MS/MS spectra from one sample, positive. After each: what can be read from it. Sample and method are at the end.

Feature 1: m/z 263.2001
67.0546 30.8 = C5H7+ (loss of C12H20O2)
79.0544 25.5 = C6H7+ (loss of C11H20O2)
81.0700 30.7 = C6H9+ (loss of C11H18O2)
93.0699 40.6 = C7H9+ (loss of C10H18O2)
95.0855 25.3 = C7H11+ (loss of C10H16O2)
107.0855 33.3 = C8H11+ (loss of C9H16O2)
121.1012 91.8 = C9H13+ (loss of C8H14O2)
135.1168 70.8 = C10H15+ (loss of C7H12O2)
149.1326 15.6 = C11H17+ (loss of C6H10O2)
263.2004 100.0 = C17H27O2+ (precursor)
Result: Ion formula C17H27O2+; adduct and structure open. (p = 1.00). RT 265 s.

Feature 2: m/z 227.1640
67.0546 69.1 = C5H7+ (loss of C8H16O3)
81.0701 100.0 = C6H9+ (loss of C7H14O3)
93.0699 68.8 = C7H9+ (loss of C6H14O3)
95.0855 36.0 = C7H11+ (loss of C6H12O3)
107.0855 37.1 = C8H11+ (loss of C5H12O3)
133.1011 29.9 = C10H13+ (loss of C3H10O3)
135.1167 38.4 = C10H15+ (loss of C3H8O3)
149.1325 71.7 = C11H17+ (loss of C2H6O3)
159.1169 43.6 = C12H15+ (loss of CH8O3)
195.1379 25.9
Result: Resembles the [M+H-H2O]+ spectrum of Dodecanedioic acid (O=C(O)CCCCCCCCCCC(=O)O, m/z 213.1485); the precursor differs by +CH2. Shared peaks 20, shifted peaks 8. That gives C13H23O3+. Treat the relationship as a lead only. RT 268 s.

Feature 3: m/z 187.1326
67.0546 57.5 = C5H7+ (loss of C5H12O3)
81.0700 7.1 = C6H9+ (loss of C4H10O3)
83.0857 6.3 = C6H11+ (loss of C4H8O3)
95.0856 7.7 = C7H11+ (loss of C3H8O3)
109.1012 100.0 = C8H13+ (loss of C2H6O3)
110.1045 9.6
119.0855 7.5 = C9H11+ (loss of CH8O3)
137.0961 4.8 = C9H13O+ (loss of CH6O2)
155.1066 9.2 = C9H15O2+ (loss of CH4O)
173.1173 21.3 = C9H17O3+ (loss of CH2)
Result: C10H19O3+; most likely C10H18O3 as [M+H]+. No structure assigned. (p = 0.99). RT 268 s.
Possible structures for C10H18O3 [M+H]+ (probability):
  Methyl 9-oxononanoate, COC(=O)CCCCCCCC=O: 0.18
  none of these: 0.82

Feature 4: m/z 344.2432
81.0700 26.2 = C6H9+
93.0699 26.5 = C7H9+
95.0855 38.1 = C7H11+
109.1012 25.3 = C8H13+
121.1011 37.3 = C9H13+
135.1167 26.0 = C10H15+
263.2001 32.7 = C17H27O2+ (loss of CH7NO3)
273.1845 58.4 = C18H25O2+ (loss of H9NO3)
291.1949 100.0 = C18H27O3+ (loss of 2 H2O + NH3)
309.2056 38.2 = C18H29O4+ (loss of H2O + NH3)
Result: C18H34NO5+; most likely C18H30O5 as [M+NH4]+. No structure assigned. (p = 0.95). RT 271 s.

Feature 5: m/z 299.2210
71.0858 92.7 = C5H11+
81.0700 32.5 = C6H9+
95.0855 43.7 = C7H11+
97.1011 32.6 = C7H13+
99.0804 100.0 = C6H11O+
109.1011 43.8 = C8H13+ (loss of C9H18O4)
189.1637 28.3
263.1999 28.7 = C17H27O2+ (loss of 2 H2O)
281.2104 58.6 = C17H29O3+ (loss of H2O)
299.2206 46.7 = C17H31O4+ (precursor)
Result: Level 3: related to FA 18:2;O, with +O -CH2 (+1.9793 Da). (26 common, 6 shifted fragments) So [M+H]+ of C17H30O4. The link is tentative. RT 272 s.

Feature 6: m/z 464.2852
97.1012 49.0 = C7H13+
107.0855 18.7 = C8H11+
125.0961 91.8 = C8H13O+
171.1016 21.3 = C9H15O3+
189.1121 67.7 = C9H17O4+
203.1276 33.1 = C10H19O4+
227.1278 94.4 = C12H19O4+
245.1382 100.0 = C12H21O5+
259.1537 60.6 = C13H23O5+
429.2480 39.5 = C22H37O8+ (loss of H2O + NH3)
Result: C22H42NO9+; most likely C22H38O9 as [M+NH4]+. No structure assigned. (p = 0.99). RT 273 s.
Possible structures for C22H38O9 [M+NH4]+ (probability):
  COC(=O)CCCCCCCC(=O)OCC(O)COC(=O)CCCCCCCC(=O)O (in silico): 0.05
  COC(=O)CCCCCCCC(=O)OC(CO)COC(=O)CCCCCCCC(=O)O (in silico): 0.04
  COC(=O)CCCCCCCC(=O)OCC(CO)OC(=O)CCCCCCCC(=O)O (in silico): 0.04
  none of these: 0.87

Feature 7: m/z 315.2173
71.0858 38.6 = C5H11+
81.0700 43.0 = C6H9+
95.0855 65.4 = C7H11+
99.0804 47.0 = C6H11O+
121.1011 76.3 = C9H13+ (loss of C8H18O5)
139.1117 45.7 = C9H15O+ (loss of C8H16O4)
149.0597 89.1 = C9H9O2+ (loss of C8H22O3)
251.2005 57.3 = C16H27O2+ (loss of CH2O2 + H2O)
279.1950 100.0 = C17H27O3+ (loss of 2 H2O)
297.2054 45.6 = C17H29O4+ (loss of H2O)
Result: Ion formula C17H31O5+; adduct and structure open. (p = 0.99). RT 274 s.

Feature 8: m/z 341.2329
67.0546 33.1 = C5H7+
81.0700 29.7 = C6H9+
93.0699 25.7 = C7H9+
95.0855 26.3 = C7H11+
107.0855 26.5 = C8H11+
125.0961 30.8 = C8H13O+
133.1011 31.7 = C10H13+
137.0960 55.0 = C9H13O+
287.1998 46.9 = C19H27O2+ (loss of 3 H2O)
305.2102 100.0 = C19H29O3+ (loss of 2 H2O)
Result: Ion formula C19H33O5+; adduct and structure open. (p = 0.93). RT 275 s.

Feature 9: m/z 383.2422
67.0546 21.7 = C5H7+
71.0858 16.9 = C5H11+
81.0700 17.7 = C6H9+
95.0856 20.7 = C7H11+
99.0805 16.6 = C6H11O+
109.1012 32.6 = C8H13+
193.1224 28.4 = C12H17O2+ (loss of C9H18O4)
291.1949 37.9 = C18H27O3+ (loss of C3H8O3)
365.2321 22.9 = C21H33O5+ (loss of H2O)
383.2411 100.0 = C21H35O6+ (precursor)
Result: Ion formula probably C21H35O6+. This ion alone may not settle the call. (p = 0.83). RT 276 s.

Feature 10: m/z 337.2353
67.0546 1.7 = C5H7+
81.0700 2.2 = C6H9+
93.0699 2.3 = C7H9+
95.0854 2.2 = C7H11+
107.0854 1.8 = C8H11+
137.0596 1.7
151.1120 2.3 = C10H15O+ (loss of C10H18O3)
301.2156 2.6 = C20H29O2+ (loss of 2 H2O)
319.2264 1.7 = C20H31O3+ (loss of H2O)
337.2346 100.0 = C20H33O4+ (precursor)
Result: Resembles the [M+H]+ spectrum of FA 18:4;O (m/z 293.2111); the precursor differs by +C2H4O. 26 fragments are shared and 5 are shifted. So [M+H]+ of C20H32O4. The link is tentative. RT 277 s.

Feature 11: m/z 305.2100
119.0855 42.4 = C9H11+ (loss of C10H18O3)
131.0855 32.7 = C10H11+ (loss of C9H18O3)
133.1011 24.8 = C10H13+ (loss of C9H16O3)
145.1011 19.3 = C11H13+ (loss of C8H16O3)
149.0961 13.8
161.0962 33.9 = C11H13O+ (loss of C8H16O2)
245.1898 22.7 = C17H25O+ (loss of C2H4O2)
273.1845 100.0 = C18H25O2+ (loss of CH4O)
274.1878 25.5
305.2104 16.0 = C19H29O3+ (precursor)
Result: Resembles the [M+H-2H2O]+ spectrum of Butaprost (CCCC1(C(O)CC=CC2C(O)CC(=O)C2CCCCCCC(=O)OC)CCC1, m/z 373.2737); the precursor differs by -C5H8. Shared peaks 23, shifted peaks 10. That gives C19H29O3+. The link is tentative. RT 279 s.

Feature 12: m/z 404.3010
67.0546 40.9 = C5H7+
81.0700 32.3 = C6H9+
93.0699 25.9 = C7H9+
95.0855 20.5 = C7H11+
109.1011 62.4 = C8H13+
173.1173 35.7 = C9H17O3+
229.1434 100.0 = C12H21O4+ (loss of C9H21NO2)
269.1743 34.0
277.2156 23.8 = C18H29O2+ (loss of C3H13NO4)
351.2530 21.9 = C21H35O4+ (loss of 2 H2O + NH3)
Result: C21H42NO6+; most likely C21H38O6 as [M+NH4]+. No structure assigned. (p = 0.98). RT 280 s.

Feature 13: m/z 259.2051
105.0698 92.1 = C8H9+ (loss of C10H18O)
117.0697 37.3 = C9H9+ (loss of C9H18O)
143.0857 34.8 = C11H11+ (loss of C7H16O)
147.1167 88.2 = C11H15+ (loss of C7H12O)
161.1324 89.0 = C12H17+ (loss of C6H10O)
173.1324 66.1 = C13H17+ (loss of C5H10O)
185.1324 36.4 = C14H17+ (loss of C4H10O)
199.1481 39.0 = C15H19+ (loss of C3H8O)
241.1955 72.2 = C18H25+ (loss of H2O)
259.2054 100.0 = C18H27O+ (precursor)
Result: Ion formula C18H27O+; adduct and structure open. Class: Fatty Acyls. (p = 1.00). RT 285 s.

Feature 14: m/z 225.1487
81.0337 100.0 = C5H5O+ (loss of C8H16O2)
81.0700 19.5 = C6H9+ (loss of C7H12O3)
83.0493 20.4 = C5H7O+ (loss of C8H14O2)
83.0856 49.2 = C6H11+ (loss of C7H10O3)
95.0491 41.1 = C6H7O+ (loss of C7H14O2)
111.0804 19.6 = C7H11O+ (loss of C6H10O2)
147.1168 19.8 = C11H15+ (loss of C2H6O3)
157.1013 21.4 = C12H13+ (loss of CH8O3)
175.1117 27.1 = C12H15O+ (loss of CH6O2)
193.1223 72.6 = C12H17O2+ (loss of CH4O)
Result: C13H21O3+; most likely C13H20O3 as [M+H]+. No structure assigned. (p = 0.98). RT 285 s.
Possible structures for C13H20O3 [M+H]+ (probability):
  methyl 8-(furan-2-yl)octanoate, COC(=O)CCCCCCCc1ccco1: 0.35
  none of these: 0.65

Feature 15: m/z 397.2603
67.0546 56.7 = C5H7+
81.0700 80.1 = C6H9+
93.0699 66.1 = C7H9+
95.0855 75.0 = C7H11+
107.0854 54.7 = C8H11+
121.1011 100.0 = C9H13+
133.1011 50.1 = C10H13+
135.1167 76.0 = C10H15+
273.1843 64.5
397.2582 75.7 = C22H37O6+ (precursor)
Result: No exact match. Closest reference: MG 18:3 ([M+H]+ 353.2686), shifted by +43.9898 (+CO2). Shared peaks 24, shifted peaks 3. So [M+H]+ of C22H36O6. Treat the relationship as a lead only. RT 286 s.

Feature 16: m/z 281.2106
67.0545 20.9 = C5H7+
71.0858 39.9 = C5H11+
81.0700 17.9 = C6H9+
95.0855 19.1 = C7H11+ (loss of C10H18O3)
99.0804 30.6 = C6H11O+ (loss of C11H18O2)
109.1011 17.3 = C8H13+ (loss of C9H16O3)
137.0960 17.7 = C9H13O+ (loss of C8H16O2)
151.1117 45.6 = C10H15O+ (loss of C7H14O2)
263.2001 67.3 = C17H27O2+ (loss of H2O)
281.2105 100.0 = C17H29O3+ (precursor)
Result: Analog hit: FA 18:1;O2 | [M+H-H2O]+ | delta -16.0313 | -CH4. 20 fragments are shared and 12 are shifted. That gives C17H29O3+. The formula is firmer than the structure. RT 292 s.

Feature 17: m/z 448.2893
67.0546 34.7 = C5H7+
97.1012 31.0 = C7H13+
109.1012 71.2 = C8H13+
125.0960 53.6 = C8H13O+
173.1174 31.6 = C9H17O3+
189.1121 27.0 = C9H17O4+
203.1275 33.9 = C10H19O4+
229.1434 100.0 = C12H21O4+
259.1537 67.2 = C13H23O5+ (loss of C9H19NO3)
413.2531 42.1 = C22H37O7+ (loss of H2O + NH3)
Result: C22H42NO8+; most likely C22H38O8 as [M+NH4]+. No structure assigned. (p = 0.99). RT 294 s.

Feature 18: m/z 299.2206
71.0858 17.2 = C5H11+
95.0855 10.9 = C7H11+
99.0804 15.1 = C6H11O+
109.1012 9.1 = C8H13+ (loss of C9H18O4)
137.0961 8.0 = C9H13O+ (loss of C8H18O3)
151.1118 21.0 = C10H15O+ (loss of C7H16O3)
263.2002 46.9 = C17H27O2+ (loss of 2 H2O)
264.2036 9.9
281.2106 100.0 = C17H29O3+ (loss of H2O)
282.2139 21.0
Result: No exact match. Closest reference: FA 18:2;O ([M+H]+ 297.2424), shifted by +1.9793 (+O -CH2). 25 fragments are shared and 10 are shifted. Formula C17H30O4, [M+H]+. The link is tentative. RT 294 s.

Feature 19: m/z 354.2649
67.0546 67.5 = C5H7+
81.0700 96.4 = C6H9+
93.0699 58.3 = C7H9+
95.0855 95.3 = C7H11+
100.1121 100.0
107.0855 54.9 = C8H11+
109.1012 58.3 = C8H13+
121.1011 59.3 = C9H13+
135.1167 50.4 = C10H15+
261.2208 66.5 = C18H29O+ (loss of C2H7NO3)
Result: Ion formula C20H36NO4+; adduct and structure open. (p = 1.00). RT 295 s.

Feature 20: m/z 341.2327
81.0700 55.9 = C6H9+
93.0699 47.6 = C7H9+
95.0855 56.4 = C7H11+
107.0855 47.8 = C8H11+
121.1011 76.1 = C9H13+
135.1167 51.1 = C10H15+
255.1741 34.7 = C18H23O+ (loss of CH10O4)
263.2002 44.3 = C17H27O2+ (loss of C2H6O3)
273.1844 93.6 = C18H25O2+ (loss of CH8O3)
291.1948 100.0 = C18H27O3+ (loss of CH6O2)
Result: C19H33O5+; most likely C19H32O5 as [M+H]+. No structure assigned. (p = 0.79). RT 299 s.

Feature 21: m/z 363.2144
83.0856 2.4 = C6H11+
97.1012 9.0 = C7H13+
107.0855 3.9 = C8H11+
125.0960 15.0 = C8H13O+
135.0804 3.4 = C9H11O+
153.0909 3.5 = C9H13O2+
189.1121 3.9 = C9H17O4+ (loss of C10H15NaO)
203.1277 23.6 = C10H19O4+ (loss of C9H13NaO)
204.1311 3.5
363.2142 100.0 = C19H32NaO5+ (precursor)
Result: Ion formula C19H32NaO5+; adduct and structure open. This ion alone may not settle the call. (p = 0.94). RT 300 s.

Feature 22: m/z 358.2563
81.0700 40.6 = C6H9+
95.0855 36.4 = C7H11+
121.1011 50.4 = C9H13+
135.1167 39.9 = C10H15+
255.1740 37.9 = C18H23O+ (loss of CH13NO4)
273.1844 100.0 = C18H25O2+ (loss of CH11NO3)
287.2000 35.8 = C19H27O2+ (loss of H9NO3)
291.1949 65.9 = C18H27O3+ (loss of CH9NO2)
305.2103 54.3 = C19H29O3+ (loss of 2 H2O + NH3)
323.2212 56.7 = C19H31O4+ (loss of H2O + NH3)
Result: C19H36NO5+; most likely C19H32O5 as [M+NH4]+. No structure assigned. Class: Fatty Acyls. (p = 0.97). RT 301 s.

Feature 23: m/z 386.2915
67.0546 71.8 = C5H7+
71.0859 62.5 = C5H11+
81.0700 100.0 = C6H9+
93.0699 62.5 = C7H9+
95.0855 81.0 = C7H11+
107.0855 72.1 = C8H11+
109.1012 81.0 = C8H13+
121.1011 60.3 = C9H13+
125.0961 58.6 = C8H13O+
133.1011 57.0 = C10H13+
Result: Ion formula probably C21H40NO5+. (p = 0.68). RT 301 s.

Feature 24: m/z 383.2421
71.0858 39.7 = C5H11+
81.0700 38.1 = C6H9+
85.0285 37.9 = C4H5O2+
99.0804 35.7 = C6H11O+
151.1117 28.8 = C10H15O+
165.0910 50.2 = C10H13O2+
193.1222 100.0 = C12H17O2+ (loss of C9H18O4)
263.2005 46.4 = C17H27O2+ (loss of C4H8O4)
291.1949 97.5 = C18H27O3+ (loss of C3H8O3)
365.2324 52.0 = C21H33O5+ (loss of H2O)
Result: Ion formula probably C21H35O6+. May be an in-source fragment. (p = 0.70). RT 302 s.

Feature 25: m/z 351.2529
71.0858 95.4 = C5H11+
81.0700 46.9 = C6H9+
93.0699 52.7 = C7H9+
95.0855 41.1 = C7H11+
99.0804 70.6 = C6H11O+
135.1167 43.1 = C10H15+
151.1117 41.3 = C10H15O+
179.1430 100.0 = C12H19O+ (loss of C9H16O3)
277.2156 52.1 = C18H29O2+ (loss of C3H6O2)
351.2523 39.3 = C21H35O4+ (precursor)
Result: Ion formula C21H35O4+; adduct and structure open. (p = 1.00). RT 303 s.

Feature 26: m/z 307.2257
71.0858 65.5 = C5H11+
81.0700 41.0 = C6H9+
95.0855 40.9 = C7H11+
99.0804 56.8 = C6H11O+
105.0698 39.4 = C8H9+
123.0803 100.0 = C8H11O+ (loss of C11H20O2)
151.0753 39.7 = C9H11O2+ (loss of C10H20O)
151.1117 50.7 = C10H15O+ (loss of C9H16O2)
192.1380 91.4
275.1999 40.0 = C18H27O2+ (loss of CH4O)
Result: Ion formula C19H31O3+; adduct and structure open. (p = 1.00). RT 304 s.

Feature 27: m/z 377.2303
67.0546 6.1 = C5H7+
71.0858 7.5 = C5H11+
81.0700 6.7 = C6H9+
95.0855 9.3 = C7H11+
97.1012 7.4 = C7H13+
109.1012 6.8 = C8H13+
121.1011 6.3 = C9H13+
125.0961 10.2 = C8H13O+
203.1275 6.8 = C10H19O4+ (loss of C10H15NaO)
377.2300 100.0 = C20H34NaO5+ (precursor)
Result: Ion formula C20H34NaO5+; adduct and structure open. This ion alone may not settle the call. (p = 0.90). RT 305 s.

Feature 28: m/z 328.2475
67.0545 55.5 = C5H7+
81.0700 100.0 = C6H9+
95.0855 97.9 = C7H11+
107.0854 27.2 = C8H11+
109.1011 71.8 = C8H13+
121.1010 34.4 = C9H13+
123.1167 35.0 = C9H15+
125.0960 70.6 = C8H13O+
133.1010 28.9 = C10H13+ (loss of C8H21NO4)
279.2311 55.0
Result: C18H34NO4+; most likely C18H30O4 as [M+NH4]+. No structure assigned. (p = 0.95). RT 308 s.

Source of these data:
Organism: Mus musculus
Instrument: Q Exactive
Preparation in this study: Fecal extracts; Kinetex C18 UHPLC, 9 min gradient water/acetonitrile with 0.1% formic acid; Q Exactive positive mode data-dependent MS/MS, MS1 150-1500 m/z.
Study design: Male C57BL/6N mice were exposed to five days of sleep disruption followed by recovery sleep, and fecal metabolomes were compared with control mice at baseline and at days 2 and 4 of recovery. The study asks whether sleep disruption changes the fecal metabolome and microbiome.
Strain: C57BL/6N
Method: C18 UHPLC, Q Exactive, positive mode
Material: feces
Project: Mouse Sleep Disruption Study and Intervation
